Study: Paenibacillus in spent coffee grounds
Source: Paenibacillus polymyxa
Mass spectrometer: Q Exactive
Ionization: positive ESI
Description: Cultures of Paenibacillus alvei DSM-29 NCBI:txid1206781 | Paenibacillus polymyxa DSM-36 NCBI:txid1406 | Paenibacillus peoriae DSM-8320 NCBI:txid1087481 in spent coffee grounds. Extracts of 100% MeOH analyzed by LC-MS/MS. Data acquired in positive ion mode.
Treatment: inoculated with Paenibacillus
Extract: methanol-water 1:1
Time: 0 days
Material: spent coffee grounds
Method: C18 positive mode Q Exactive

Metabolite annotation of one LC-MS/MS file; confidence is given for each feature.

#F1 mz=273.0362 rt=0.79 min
strong (>30%): 98.9841 [H4O4P+] 111.0440 [C6H7O2+] 129.0546 [C6H9O3+] 139.0389 [C7H7O3+]
medium (5-30%): 83.0492 [C5H7O+] 95.0491 [C6H7O+] 147.0651 [C6H11O4+] 157.0495 175.0601 [C7H11O5+ loss of H3PO4] 273.0351 [C7H14O9P+ precursor]
Which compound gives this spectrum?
The ion is C7H14O9P+.

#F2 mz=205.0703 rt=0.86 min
strong (>30%): 69.0338 [C4H5O+] 81.0337 [C5H5O+] 83.0492 [C5H7O+] 99.0440 [C5H7O2+]
medium (5-30%): 71.0495 [C4H7O+] 87.0442 [C4H7O2+] 117.0546 [C5H9O3+ loss of C3H4O3] 127.0389 [C6H7O3+ loss of C2H6O3] 128.9506 145.0492 [C6H9O4+ loss of C2H4O2]
What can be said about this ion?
C8H13O6+; most likely C8H12O6 as [M+H]+. No structure assigned.

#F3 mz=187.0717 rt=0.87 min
strong (>30%): 84.0445 [C4H6NO+] 98.9842
medium (5-30%): 76.0395 [C2H6NO2+] 81.0337 [C5H5O+] 83.0492 [C5H7O+] 99.0439 [C5H7O2+ loss of C2H4N2O2] 140.9946 169.0612 [C7H9N2O3+ loss of H2O] 187.0720 [C7H11N2O4+ precursor]
weak (<5%): 141.0742
Identity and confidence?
The ion is C7H11N2O4+. Likely class: Carboxylic acids and derivatives.
